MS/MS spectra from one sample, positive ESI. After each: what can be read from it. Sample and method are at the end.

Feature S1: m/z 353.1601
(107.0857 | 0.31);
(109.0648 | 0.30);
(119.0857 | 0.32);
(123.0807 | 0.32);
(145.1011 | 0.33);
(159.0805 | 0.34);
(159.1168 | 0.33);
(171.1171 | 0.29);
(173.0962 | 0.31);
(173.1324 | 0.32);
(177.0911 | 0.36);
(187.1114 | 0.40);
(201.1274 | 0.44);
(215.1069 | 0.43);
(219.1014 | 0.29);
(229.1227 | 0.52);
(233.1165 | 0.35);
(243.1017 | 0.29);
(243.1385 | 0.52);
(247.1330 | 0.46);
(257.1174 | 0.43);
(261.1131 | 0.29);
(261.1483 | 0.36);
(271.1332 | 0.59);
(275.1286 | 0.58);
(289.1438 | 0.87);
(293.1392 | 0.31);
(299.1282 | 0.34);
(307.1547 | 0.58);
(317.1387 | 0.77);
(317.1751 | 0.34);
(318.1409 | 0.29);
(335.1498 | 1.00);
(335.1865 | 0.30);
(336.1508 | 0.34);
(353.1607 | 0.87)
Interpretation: Ion formula C18H25O7+; adduct and structure open. (p = 0.99). RT = 5.7 min.
Peak assignments: 353.1607 = C18H25O7+ precursor; 335.1498 = C18H23O6+ (H2O lost); 317.1387 = C18H21O5+ (2 H2O lost); 307.1547 = C17H23O5+ (CH2O2 lost); 299.1282 = C18H19O4+ (3 H2O lost); 293.1392 = C16H21O5+ (C2H4O2 lost); 289.1438 = C17H21O4+ (CH2O2 + H2O lost); 275.1286 = C16H19O4+ (C2H6O3 lost); 271.1332 = C17H19O3+ (CH6O4 lost); 261.1483 = C16H21O3+ (C2H4O4 lost); 261.1131 = C15H17O4+ (C3H8O3 lost); 257.1174 = C16H17O3+ (C2H8O4 lost); 247.1330 = C15H19O3+; 243.1385 = C16H19O2+; 243.1017 = C15H15O3+; 233.1165 = C14H17O3+; 229.1227 = C15H17O2+; 219.1014 = C13H15O3+; 215.1069 = C14H15O2+; 201.1274 = C14H17O+; 187.1114 = C13H15O+; 177.0911 = C11H13O2+; 173.1324 = C13H17+; 173.0962 = C12H13O+; 171.1171 = C13H15+; 159.1168 = C12H15+; 159.0805 = C11H11O+; 145.1011 = C11H13+; 123.0807 = C8H11O+; 119.0857 = C9H11+; 109.0648 = C7H9O+; 107.0857 = C8H11+

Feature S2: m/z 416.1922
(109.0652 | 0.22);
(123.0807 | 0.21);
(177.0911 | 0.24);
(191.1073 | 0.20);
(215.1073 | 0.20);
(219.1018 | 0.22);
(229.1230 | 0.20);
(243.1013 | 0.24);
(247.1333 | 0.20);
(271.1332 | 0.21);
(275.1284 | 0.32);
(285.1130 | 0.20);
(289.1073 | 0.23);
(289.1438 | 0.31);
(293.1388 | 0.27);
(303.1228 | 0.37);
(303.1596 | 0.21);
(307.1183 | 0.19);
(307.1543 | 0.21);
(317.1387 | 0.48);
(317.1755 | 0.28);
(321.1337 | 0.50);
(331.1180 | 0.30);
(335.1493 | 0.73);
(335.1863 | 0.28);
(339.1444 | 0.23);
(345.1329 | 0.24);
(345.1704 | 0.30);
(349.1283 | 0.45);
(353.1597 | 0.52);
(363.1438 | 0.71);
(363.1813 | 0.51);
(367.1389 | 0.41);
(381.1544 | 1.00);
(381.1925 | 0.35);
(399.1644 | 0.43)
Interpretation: Ion C19H30NO9+, likely [M+NH4]+ of C19H26O9; structure open. (p = 0.98). RT = 5.7 min.
Peak assignments: 399.1644 = C19H27O9+ (NH3 lost); 381.1544 = C19H25O8+ (H2O + NH3 lost); 367.1389 = C18H23O8+ (CH7NO lost); 363.1438 = C19H23O7+ (2 H2O + NH3 lost); 353.1597 = C18H25O7+ (CH5NO2 lost); 349.1283 = C18H21O7+ (CH9NO2 lost); 345.1329 = C19H21O6+ (H9NO3 lost); 339.1444 = C17H23O7+ (C2H7NO2 lost); 335.1493 = C18H23O6+ (CH7NO3 lost); 331.1180 = C18H19O6+ (CH11NO3 lost); 321.1337 = C17H21O6+ (C2H9NO3 lost); 317.1387 = C18H21O5+ (CH9NO4 lost); 307.1543 = C17H23O5+; 307.1183 = C16H19O6+; 303.1596 = C18H23O4+; 303.1228 = C17H19O5+; 293.1388 = C16H21O5+; 289.1438 = C17H21O4+; 289.1073 = C16H17O5+; 285.1130 = C17H17O4+; 275.1284 = C16H19O4+; 271.1332 = C17H19O3+; 247.1333 = C15H19O3+; 219.1018 = C13H15O3+; 215.1073 = C14H15O2+; 191.1073 = C12H15O2+; 177.0911 = C11H13O2+; 123.0807 = C8H11O+; 109.0652 = C7H9O+

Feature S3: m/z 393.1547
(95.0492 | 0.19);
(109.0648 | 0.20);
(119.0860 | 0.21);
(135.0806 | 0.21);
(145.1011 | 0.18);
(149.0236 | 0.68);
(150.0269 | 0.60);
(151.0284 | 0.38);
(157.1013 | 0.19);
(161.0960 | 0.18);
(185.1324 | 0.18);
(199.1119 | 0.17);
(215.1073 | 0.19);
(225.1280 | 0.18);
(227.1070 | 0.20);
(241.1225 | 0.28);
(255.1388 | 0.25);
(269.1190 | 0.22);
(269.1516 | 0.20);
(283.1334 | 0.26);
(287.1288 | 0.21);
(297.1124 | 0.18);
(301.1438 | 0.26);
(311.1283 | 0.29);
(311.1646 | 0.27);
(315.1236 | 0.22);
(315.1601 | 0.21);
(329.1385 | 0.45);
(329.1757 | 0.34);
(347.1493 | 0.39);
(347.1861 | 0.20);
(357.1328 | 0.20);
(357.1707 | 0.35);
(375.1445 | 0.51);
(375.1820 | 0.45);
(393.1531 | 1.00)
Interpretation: Ion formula C20H25O8+; adduct and structure open. (p = 1.00). RT = 5.7 min.
Peak assignments: 393.1531 = C20H25O8+ precursor; 375.1445 = C20H23O7+ (H2O lost); 357.1328 = C20H21O6+ (2 H2O lost); 347.1493 = C19H23O6+ (CH2O2 lost); 329.1385 = C19H21O5+ (CH2O2 + H2O lost); 315.1601 = C19H23O4+ (CH2O4 lost); 315.1236 = C18H19O5+ (C2H6O3 lost); 311.1283 = C19H19O4+ (CH6O4 lost); 301.1438 = C18H21O4+ (C2H4O4 lost); 297.1124 = C18H17O4+ (C2H8O4 lost); 287.1288 = C17H19O4+; 283.1334 = C18H19O3+; 255.1388 = C17H19O2+; 241.1225 = C16H17O2+; 227.1070 = C15H15O2+; 225.1280 = C16H17O+; 215.1073 = C14H15O2+; 199.1119 = C14H15O+; 185.1324 = C14H17+; 161.0960 = C11H13O+; 157.1013 = C12H13+; 149.0236 = C8H5O3+; 145.1011 = C11H13+; 135.0806 = C9H11O+; 119.0860 = C9H11+; 109.0648 = C7H9O+; 95.0492 = C6H7O+

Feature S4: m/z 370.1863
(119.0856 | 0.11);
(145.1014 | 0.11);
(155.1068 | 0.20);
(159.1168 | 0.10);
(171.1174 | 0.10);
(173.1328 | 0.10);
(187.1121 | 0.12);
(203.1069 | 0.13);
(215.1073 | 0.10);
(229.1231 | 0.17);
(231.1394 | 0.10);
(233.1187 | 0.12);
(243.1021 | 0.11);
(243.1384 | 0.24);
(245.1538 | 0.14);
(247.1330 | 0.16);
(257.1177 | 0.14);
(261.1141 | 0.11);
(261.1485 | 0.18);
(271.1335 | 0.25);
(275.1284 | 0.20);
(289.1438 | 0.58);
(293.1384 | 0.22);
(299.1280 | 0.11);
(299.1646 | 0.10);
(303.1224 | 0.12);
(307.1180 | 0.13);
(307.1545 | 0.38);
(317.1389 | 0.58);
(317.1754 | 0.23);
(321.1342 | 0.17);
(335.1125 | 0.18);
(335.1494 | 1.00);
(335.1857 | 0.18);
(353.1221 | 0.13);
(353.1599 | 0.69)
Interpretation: Ion C18H28NO7+, likely [M+NH4]+ of C18H24O7; structure open. (p = 0.98). RT = 5.8 min.
Peak assignments: 353.1599 = C18H25O7+ (NH3 lost); 335.1494 = C18H23O6+ (H2O + NH3 lost); 321.1342 = C17H21O6+ (CH7NO lost); 317.1389 = C18H21O5+ (2 H2O + NH3 lost); 307.1545 = C17H23O5+ (CH5NO2 lost); 307.1180 = C16H19O6+ (C2H9NO lost); 303.1224 = C17H19O5+ (CH9NO2 lost); 299.1280 = C18H19O4+ (H9NO3 lost); 293.1384 = C16H21O5+ (C2H7NO2 lost); 289.1438 = C17H21O4+ (CH7NO3 lost); 275.1284 = C16H19O4+ (C2H9NO3 lost); 271.1335 = C17H19O3+ (CH9NO4 lost); 261.1485 = C16H21O3+; 257.1177 = C16H17O3+; 247.1330 = C15H19O3+; 245.1538 = C16H21O2+; 243.1384 = C16H19O2+; 243.1021 = C15H15O3+; 229.1231 = C15H17O2+; 203.1069 = C13H15O2+; 187.1121 = C13H15O+; 173.1328 = C13H17+; 171.1174 = C13H15+; 159.1168 = C12H15+; 155.1068 = C9H15O2+; 145.1014 = C11H13+; 119.0856 = C9H11+

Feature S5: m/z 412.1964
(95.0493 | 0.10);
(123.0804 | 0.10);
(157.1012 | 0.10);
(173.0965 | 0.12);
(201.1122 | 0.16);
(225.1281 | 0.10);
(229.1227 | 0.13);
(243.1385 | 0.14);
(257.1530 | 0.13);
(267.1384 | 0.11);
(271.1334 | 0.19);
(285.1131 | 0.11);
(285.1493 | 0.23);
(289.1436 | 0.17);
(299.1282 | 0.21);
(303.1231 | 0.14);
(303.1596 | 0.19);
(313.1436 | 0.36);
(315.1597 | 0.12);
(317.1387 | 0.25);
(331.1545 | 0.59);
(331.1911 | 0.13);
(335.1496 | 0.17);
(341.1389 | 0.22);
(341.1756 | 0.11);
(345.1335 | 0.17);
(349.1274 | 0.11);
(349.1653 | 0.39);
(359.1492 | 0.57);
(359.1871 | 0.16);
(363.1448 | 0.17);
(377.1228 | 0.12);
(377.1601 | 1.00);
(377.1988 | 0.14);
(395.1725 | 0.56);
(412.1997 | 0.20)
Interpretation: Ion C20H30NO8+, likely [M+NH4]+ of C20H26O8; structure open. (p = 0.99). RT = 5.8 min.
Peak assignments: 412.1997 = C20H30NO8+ precursor; 377.1601 = C20H25O7+ (H2O + NH3 lost); 363.1448 = C19H23O7+ (CH7NO lost); 359.1492 = C20H23O6+ (2 H2O + NH3 lost); 349.1653 = C19H25O6+ (CH5NO2 lost); 349.1274 = C18H21O7+ (C2H9NO lost); 345.1335 = C19H21O6+ (CH9NO2 lost); 341.1389 = C20H21O5+ (H9NO3 lost); 335.1496 = C18H23O6+ (C2H7NO2 lost); 331.1545 = C19H23O5+ (CH7NO3 lost); 317.1387 = C18H21O5+ (C2H9NO3 lost); 315.1597 = C19H23O4+ (CH7NO4 lost); 313.1436 = C19H21O4+ (CH9NO4 lost); 303.1596 = C18H23O4+; 303.1231 = C17H19O5+; 299.1282 = C18H19O4+; 289.1436 = C17H21O4+; 285.1493 = C18H21O3+; 285.1131 = C17H17O4+; 271.1334 = C17H19O3+; 267.1384 = C18H19O2+; 257.1530 = C17H21O2+; 243.1385 = C16H19O2+; 229.1227 = C15H17O2+; 225.1281 = C16H17O+; 201.1122 = C10H17O4+; 173.0965 = C12H13O+; 157.1012 = C12H13+; 123.0804 = C8H11O+; 95.0493 = C6H7O+

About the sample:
Source given for the study: environmental samples
Mass spectrometer: Q Exactive
Run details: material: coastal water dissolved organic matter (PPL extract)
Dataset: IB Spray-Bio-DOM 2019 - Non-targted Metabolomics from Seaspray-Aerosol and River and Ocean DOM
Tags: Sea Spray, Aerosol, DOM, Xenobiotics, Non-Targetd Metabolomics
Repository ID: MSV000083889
